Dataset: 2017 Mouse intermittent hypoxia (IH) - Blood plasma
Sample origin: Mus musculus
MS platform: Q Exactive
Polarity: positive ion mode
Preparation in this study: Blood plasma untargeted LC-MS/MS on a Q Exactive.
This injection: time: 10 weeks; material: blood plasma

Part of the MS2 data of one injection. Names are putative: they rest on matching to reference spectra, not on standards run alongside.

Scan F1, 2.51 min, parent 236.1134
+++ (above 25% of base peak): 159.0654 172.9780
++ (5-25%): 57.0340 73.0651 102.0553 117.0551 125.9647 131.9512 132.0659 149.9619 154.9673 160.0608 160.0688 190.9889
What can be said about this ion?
Fragment formulas: 159.0654 C7H11O4+, 73.0651 C4H9O+, 57.0340 C3H5O+. Ion formula C9H18NO6+; adduct and structure open.

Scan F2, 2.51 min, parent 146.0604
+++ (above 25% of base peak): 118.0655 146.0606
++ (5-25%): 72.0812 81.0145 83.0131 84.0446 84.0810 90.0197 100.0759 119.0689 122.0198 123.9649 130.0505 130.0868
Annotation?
Ion formula C9H8NO+; adduct and structure open.

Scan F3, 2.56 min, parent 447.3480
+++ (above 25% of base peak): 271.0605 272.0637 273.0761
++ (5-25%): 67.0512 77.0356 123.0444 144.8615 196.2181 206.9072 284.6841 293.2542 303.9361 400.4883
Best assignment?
Not annotated.

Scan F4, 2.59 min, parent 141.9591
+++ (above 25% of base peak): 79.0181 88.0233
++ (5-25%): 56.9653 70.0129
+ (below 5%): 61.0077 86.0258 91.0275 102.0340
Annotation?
Unknown.

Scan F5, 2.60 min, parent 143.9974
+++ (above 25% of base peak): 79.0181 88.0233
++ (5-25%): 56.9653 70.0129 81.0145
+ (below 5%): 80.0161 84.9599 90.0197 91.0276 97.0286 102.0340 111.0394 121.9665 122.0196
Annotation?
Not annotated.

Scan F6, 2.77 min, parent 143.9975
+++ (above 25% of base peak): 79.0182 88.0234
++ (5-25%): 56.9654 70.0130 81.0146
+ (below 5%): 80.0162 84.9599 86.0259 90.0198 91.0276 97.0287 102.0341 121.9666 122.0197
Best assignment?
No confident match or formula.

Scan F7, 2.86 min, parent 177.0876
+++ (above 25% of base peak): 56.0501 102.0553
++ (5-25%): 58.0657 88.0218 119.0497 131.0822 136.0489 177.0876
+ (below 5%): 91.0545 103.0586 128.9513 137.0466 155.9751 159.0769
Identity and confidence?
Likely formula C6H12N2O4 ([M+H]+, ion C6H13N2O4+).
Structure candidates for C6H12N2O4 [M+H]+, most likely first: Ethylenediaminediacetic acid, O=C(O)CNCCNCC(=O)O 41%; 2-[2-aminoethyl(carboxymethyl)amino]acetic acid, NCCN(CC(=O)O)CC(=O)O 11%; not listed 48%

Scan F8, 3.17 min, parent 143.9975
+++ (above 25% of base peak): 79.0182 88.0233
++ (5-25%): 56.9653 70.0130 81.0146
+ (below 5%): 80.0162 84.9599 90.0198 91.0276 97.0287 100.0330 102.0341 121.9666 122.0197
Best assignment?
Unassigned.

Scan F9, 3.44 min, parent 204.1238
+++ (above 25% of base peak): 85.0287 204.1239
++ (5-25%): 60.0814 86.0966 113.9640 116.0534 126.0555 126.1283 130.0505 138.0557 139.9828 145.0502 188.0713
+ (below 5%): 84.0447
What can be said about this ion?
Ion formula C9H18NO4+; adduct and structure open.

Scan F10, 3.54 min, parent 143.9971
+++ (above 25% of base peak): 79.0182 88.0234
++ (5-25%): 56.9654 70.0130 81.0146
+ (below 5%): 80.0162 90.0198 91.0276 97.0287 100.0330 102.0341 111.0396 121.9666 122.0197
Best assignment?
No confident match or formula.

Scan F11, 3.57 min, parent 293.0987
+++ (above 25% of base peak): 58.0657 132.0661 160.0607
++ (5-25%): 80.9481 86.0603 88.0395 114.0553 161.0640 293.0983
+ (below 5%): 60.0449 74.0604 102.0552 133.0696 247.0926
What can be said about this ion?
C10H16N2O8, seen as [M+H]+. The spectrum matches EDTA, O=C(O)CN(CCN(CC(=O)O)CC(=O)O)CC(=O)O (MSI level 2).

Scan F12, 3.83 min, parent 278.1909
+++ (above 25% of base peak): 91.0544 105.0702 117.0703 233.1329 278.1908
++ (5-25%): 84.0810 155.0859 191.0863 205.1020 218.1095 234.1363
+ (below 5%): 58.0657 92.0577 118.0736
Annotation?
Assigned ions: 233.1329 C18H17+, 105.0702 C8H9+, 91.0544 C7H7+. Putatively Amitriptyline (C20H23N, [M+H]+): CN(C)CCC=C1c2ccccc2CCc2ccccc21

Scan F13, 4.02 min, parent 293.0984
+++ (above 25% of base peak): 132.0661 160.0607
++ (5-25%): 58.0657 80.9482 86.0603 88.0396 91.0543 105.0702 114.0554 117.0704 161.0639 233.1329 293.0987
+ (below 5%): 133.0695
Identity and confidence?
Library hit: EDTA; C10H16N2O8; [M+H]+; O=C(O)CN(CCN(CC(=O)O)CC(=O)O)CC(=O)O. Isomers are not excluded.

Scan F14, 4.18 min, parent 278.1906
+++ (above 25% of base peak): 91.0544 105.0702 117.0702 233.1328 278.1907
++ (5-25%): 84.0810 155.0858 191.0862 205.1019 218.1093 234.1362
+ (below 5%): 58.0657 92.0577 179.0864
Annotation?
Losses: C2H7N (dimethylamine or ethylamine) to 233.1328. Marker ions: 91.0544 benzyl/tropylium. Neutral formula C20H23N ([M+H]+); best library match Amitriptyline, SMILES c12ccccc1C(=CCCN(C)C)c1ccccc1CC2. Isomers are not excluded.

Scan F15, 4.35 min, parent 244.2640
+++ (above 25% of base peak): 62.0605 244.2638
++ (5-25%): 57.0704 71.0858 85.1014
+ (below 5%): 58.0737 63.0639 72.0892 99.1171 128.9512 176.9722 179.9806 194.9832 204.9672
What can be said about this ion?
Likely formula C15H33NO ([M+H]+, ion C15H34NO+).
Structure candidates for C15H33NO [M+H]+, most likely first: 2-(tridecan-2-ylamino)ethanol, CCCCCCCCCCCC(C)NCCO 15%; not listed 85%

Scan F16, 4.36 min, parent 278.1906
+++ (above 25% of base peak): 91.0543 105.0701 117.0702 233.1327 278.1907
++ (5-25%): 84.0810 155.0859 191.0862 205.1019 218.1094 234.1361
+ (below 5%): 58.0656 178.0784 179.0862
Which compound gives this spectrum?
Amitriptyline, C20H23N, [M+H]+, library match (level 2). SMILES c1cccc2c1C(=CCCN(C)C)c1ccccc1CC2 Stereochemistry is not determined.

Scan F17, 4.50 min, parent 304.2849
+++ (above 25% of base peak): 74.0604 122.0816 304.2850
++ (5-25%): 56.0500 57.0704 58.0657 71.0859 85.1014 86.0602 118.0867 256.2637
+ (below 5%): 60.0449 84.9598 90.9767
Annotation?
Ion formula C17H38NO3+; adduct and structure open.

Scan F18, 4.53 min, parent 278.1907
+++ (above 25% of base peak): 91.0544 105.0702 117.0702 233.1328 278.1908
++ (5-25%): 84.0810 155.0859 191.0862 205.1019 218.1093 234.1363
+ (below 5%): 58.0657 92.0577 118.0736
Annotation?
Ion formula C20H24N+; adduct and structure open. Likely class: Dibenzocycloheptenes.

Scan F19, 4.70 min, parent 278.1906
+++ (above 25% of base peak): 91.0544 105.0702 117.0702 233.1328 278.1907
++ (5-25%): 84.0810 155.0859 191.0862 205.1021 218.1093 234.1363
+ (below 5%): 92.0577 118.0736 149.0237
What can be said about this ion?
Ion formula C20H24N+; adduct and structure open. Likely class: Dibenzocycloheptenes.

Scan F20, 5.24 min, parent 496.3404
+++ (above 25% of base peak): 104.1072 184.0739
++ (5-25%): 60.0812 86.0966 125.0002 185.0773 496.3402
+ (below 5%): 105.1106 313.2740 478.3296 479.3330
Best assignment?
Fragments are those of a lysophosphatidylcholine. Mass fits LPC 16:0, C24H50NO7P, as [M+H]+.

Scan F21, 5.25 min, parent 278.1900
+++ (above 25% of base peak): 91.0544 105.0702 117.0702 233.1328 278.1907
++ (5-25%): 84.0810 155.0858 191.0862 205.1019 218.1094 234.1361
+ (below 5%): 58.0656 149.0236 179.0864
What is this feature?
Main product ions: 233.1328 C18H17+, 105.0702 C8H9+, 91.0544 C7H7+. Neutral formula C20H23N ([M+H]+); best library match Amitriptyline, SMILES CN(C)CCC=C1c2ccccc2CCc2ccccc21. Stereochemistry is not determined.

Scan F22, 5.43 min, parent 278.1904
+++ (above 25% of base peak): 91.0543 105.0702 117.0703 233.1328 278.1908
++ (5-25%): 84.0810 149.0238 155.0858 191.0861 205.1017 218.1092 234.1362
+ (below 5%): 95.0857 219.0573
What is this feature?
Ion formula C20H24N+; adduct and structure open.

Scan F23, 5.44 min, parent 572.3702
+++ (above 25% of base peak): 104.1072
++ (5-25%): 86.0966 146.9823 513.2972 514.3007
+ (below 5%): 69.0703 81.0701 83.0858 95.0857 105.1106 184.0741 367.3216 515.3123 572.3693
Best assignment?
Likely formula C28H56NO7P ([M+Na]+, ion C28H56NNaO7P+).

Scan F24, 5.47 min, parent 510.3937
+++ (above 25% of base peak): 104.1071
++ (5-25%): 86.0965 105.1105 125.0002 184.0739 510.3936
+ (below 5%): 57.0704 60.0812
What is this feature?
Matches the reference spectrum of LPC O-18:0: C26H56NO6P, ion [M+H]+. The spectrum gives chain length, not branching or attachment site.

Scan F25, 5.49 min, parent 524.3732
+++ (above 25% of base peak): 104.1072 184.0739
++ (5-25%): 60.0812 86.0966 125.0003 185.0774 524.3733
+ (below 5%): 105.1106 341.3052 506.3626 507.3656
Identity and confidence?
Main product ions: 184.0739 C5H15NO4P+, 104.1072 C5H14NO+. lysophosphatidylcholine; LPC 18:0; C26H54NO7P; [M+H]+.

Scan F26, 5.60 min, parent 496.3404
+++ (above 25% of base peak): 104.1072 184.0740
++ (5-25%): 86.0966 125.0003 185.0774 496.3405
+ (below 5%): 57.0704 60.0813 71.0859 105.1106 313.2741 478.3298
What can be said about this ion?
Peaks explained: 184.0740 C5H15NO4P+, 104.1072 C5H14NO+. [M+H]+ of LPC 16:0, C24H50NO7P (rule-based lipid annotation). Branching and the place of the chain on the backbone are not determined.

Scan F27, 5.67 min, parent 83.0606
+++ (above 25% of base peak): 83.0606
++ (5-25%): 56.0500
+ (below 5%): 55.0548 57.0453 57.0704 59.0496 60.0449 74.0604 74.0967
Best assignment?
Likely formula C4H6N2 ([M+H]+, ion C4H7N2+).
Structure candidates for C4H6N2 [M+H]+, most likely first: Fomepizole, Cc1cn[nH]c1 37%; 4-methylimidazole, Cc1cnc[nH]1 6%; not listed 57%

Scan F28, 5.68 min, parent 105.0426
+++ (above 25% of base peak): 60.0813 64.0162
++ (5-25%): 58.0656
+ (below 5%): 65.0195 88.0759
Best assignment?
Ion formula C4H6N2Na+; adduct and structure open. This ion alone may not settle the call.

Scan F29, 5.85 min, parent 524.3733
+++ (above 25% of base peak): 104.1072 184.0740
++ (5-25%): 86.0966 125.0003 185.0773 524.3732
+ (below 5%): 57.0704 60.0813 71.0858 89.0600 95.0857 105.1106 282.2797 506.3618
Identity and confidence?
Level 3: LPC 18:0 | C26H54NO7P | [M+H]+.

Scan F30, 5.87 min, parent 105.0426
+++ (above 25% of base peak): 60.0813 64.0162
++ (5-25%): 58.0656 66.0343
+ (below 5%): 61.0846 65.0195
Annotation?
Ion formula C4H6N2Na+; adduct and structure open. This ion alone may not settle the call.
